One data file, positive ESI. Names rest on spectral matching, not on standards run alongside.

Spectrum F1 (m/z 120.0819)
m/z 103.0537 intensidad 1000 "C8H7+"
m/z 91.0550 intensidad 262 "C7H7+"
m/z 118.0654 intensidad 211
m/z 102.0470 intensidad 173 "C8H6+•"
m/z 120.0814 intensidad 158 "C8H10N+ precursor"
m/z 104.0575 intensidad 128
m/z 105.0562 intensidad 57
m/z 91.0102 intensidad 46
m/z 92.0554 intensidad 46
m/z 77.0417 intensidad 37
m/z 57.0587 intensidad 33
m/z 102.9833 intensidad 33
m/z 84.9663 intensidad 32
m/z 76.0540 intensidad 29
m/z 94.0792 intensidad 28
m/z 70.0546 intensidad 25
m/z 103.9518 intensidad 25
m/z 94.0657 intensidad 23
m/z 107.0674 intensidad 21
ID: Ion formula C8H10N+; adduct and structure open. May be an in-source fragment. RT = 34 s

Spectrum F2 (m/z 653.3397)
m/z 653.3400 intensidad 1000 "C36H42FN8O3+ precursor"
m/z 215.1379 intensidad 40
m/z 245.1162 intensidad 39
m/z 120.0820 intensidad 37
m/z 634.2640 intensidad 28
m/z 136.0760 intensidad 27 "C8H10NO+"
m/z 229.1228 intensidad 27
m/z 270.1521 intensidad 27 "C14H21FNO3+"
m/z 424.1273 intensidad 27 "C23H16N6O3+•"
m/z 245.0769 intensidad 26 "C18H10F+"
m/z 213.1147 intensidad 26
m/z 167.0850 intensidad 26 "C8H10FN3+•"
m/z 306.1186 intensidad 26
m/z 263.0992 intensidad 24 "C17H12FN2+"
m/z 244.1000 intensidad 23 "C12H11FN5+"
m/z 229.1571 intensidad 23
m/z 300.1600 intensidad 23
m/z 235.1704 intensidad 22
m/z 456.1916 intensidad 22
m/z 347.2150 intensidad 22
m/z 651.3206 intensidad 22
m/z 340.2073 intensidad 21
m/z 233.0889 intensidad 21 "C8H9N8O+"
m/z 247.1073 intensidad 21
m/z 301.1151 intensidad 21
m/z 249.1194 intensidad 20
m/z 410.1331 intensidad 20 "C25H17FN3O2+"
m/z 231.1575 intensidad 20 "C8H19N6O2+"
m/z 235.1041 intensidad 20
m/z 481.1989 intensidad 20
m/z 352.1376 intensidad 20 "C21H19FNO3+"
m/z 411.1144 intensidad 20
m/z 520.2035 intensidad 20 "C32H27FN3O3+"
m/z 328.2301 intensidad 20
m/z 342.1921 intensidad 19
m/z 636.2645 intensidad 19
ID: Ion C36H42FN8O3+; neutral C36H41FN8O3, RDBE 20; structure open. RT = 244 s

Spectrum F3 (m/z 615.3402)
m/z 387.2268 intensidad 1000
m/z 185.0927 intensidad 759 "C8H13N2O3+"
m/z 201.1245 intensidad 664 "C9H17N2O3+"
m/z 167.0822 intensidad 463 "C8H11N2O2+"
m/z 280.1667 intensidad 433 "C14H22N3O3+"
m/z 157.0979 intensidad 260 "C7H13N2O2+"
m/z 298.1767 intensidad 247 "C14H24N3O4+"
m/z 388.2285 intensidad 243
m/z 203.1403 intensidad 222 "C9H19N2O3+"
m/z 173.1286 intensidad 147 "C8H17N2O2+"
m/z 229.1191 intensidad 147
m/z 395.1945 intensidad 141
m/z 290.1729 intensidad 105 "C12H24N3O5+"
m/z 413.2036 intensidad 96 "C18H29N4O7+"
m/z 508.2777 intensidad 86 "C24H38N5O7+"
m/z 369.2154 intensidad 81
m/z 202.1252 intensidad 80
m/z 326.1714 intensidad 79 "C15H24N3O5+"
m/z 186.0950 intensidad 68
m/z 281.1689 intensidad 67
m/z 252.1720 intensidad 64 "C13H22N3O2+"
m/z 270.1843 intensidad 60
m/z 168.0856 intensidad 55
m/z 183.1136 intensidad 52 "C9H15N2O2+"
m/z 300.1584 intensidad 49
m/z 299.1790 intensidad 49
m/z 292.1027 intensidad 44
m/z 389.2354 intensidad 40
m/z 316.1893 intensidad 35
m/z 204.1414 intensidad 31
m/z 184.1044 intensidad 30
m/z 526.2918 intensidad 29
m/z 230.1208 intensidad 28
m/z 414.2081 intensidad 28
m/z 229.1567 intensidad 28
m/z 498.2932 intensidad 26
ID: C27H47N6O10+; most likely C27H46N6O10 as [M+H]+. No structure assigned. RT = 241 s

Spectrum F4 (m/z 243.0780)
m/z 197.0714 intensidad 1000 "C12H9N2O+"
m/z 215.0817 intensidad 651 "C12H11N2O2+"
m/z 170.0614 intensidad 362 "C11H8NO+"
m/z 198.0752 intensidad 200
m/z 216.0831 intensidad 102
m/z 179.0636 intensidad 83
m/z 171.0637 intensidad 63
m/z 225.0676 intensidad 54 "C13H9N2O2+"
m/z 243.0770 intensidad 53 "C13H11N2O3+ precursor"
m/z 169.0764 intensidad 50 "C11H9N2+"
m/z 115.0531 intensidad 48
m/z 168.0686 intensidad 42
m/z 142.0637 intensidad 42
m/z 180.0665 intensidad 38
m/z 196.0625 intensidad 36
m/z 105.0703 intensidad 30
m/z 169.0530 intensidad 28
m/z 144.0474 intensidad 24
ID: C13H11N2O3+; most likely C13H10N2O3 as [M+H]+. No structure assigned. RT = 156 s.
Candidates for C13H10N2O3 [M+H]+, with the chance of each: 0.08 Cc1nc(C(=O)O)cc2c1[nH]c1ccc(O)cc12 (in silico); 0.04 5-(6-hydroxy-1H-indol-3-yl)-1H-pyrrole-2-carboxylic acid, O=C(O)c1ccc(-c2c[nH]c3cc(O)ccc23)[nH]1; 0.03 Cc1nc(C(=O)O)cc2c1[nH]c1cc(O)ccc12 (in silico); 0.03 5-(4-hydroxy-1H-indol-3-yl)-1H-pyrrole-2-carboxylic acid, O=C(O)c1ccc(-c2c[nH]c3cccc(O)c23)[nH]1; 0.82 not listed

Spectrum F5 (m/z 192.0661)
m/z 146.0606 intensidad 1000 "C9H8NO+"
m/z 128.0502 intensidad 919 "C9H6N+"
m/z 132.0452 intensidad 296 "C8H6NO+ from *C1C(O)=Nc2ccccc21"
m/z 147.0639 intensidad 127
m/z 129.0529 intensidad 94
m/z 118.0655 intensidad 72 "C8H8N+"
m/z 117.0567 intensidad 27
m/z 104.0502 intensidad 23 "C7H6N+"
ID: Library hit: (2-oxo-2,3-dihydro-1H-indol-3-yl)acetic acid; C10H9NO3; [M+H]+; O=C(O)CC1C(O)=Nc2ccccc21. RT = 181 s

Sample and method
Species: Homo sapiens
Mass spectrometer: maXis
Study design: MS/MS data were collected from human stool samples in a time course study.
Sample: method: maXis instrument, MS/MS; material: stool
Title: Human Stool Study from Human Stool
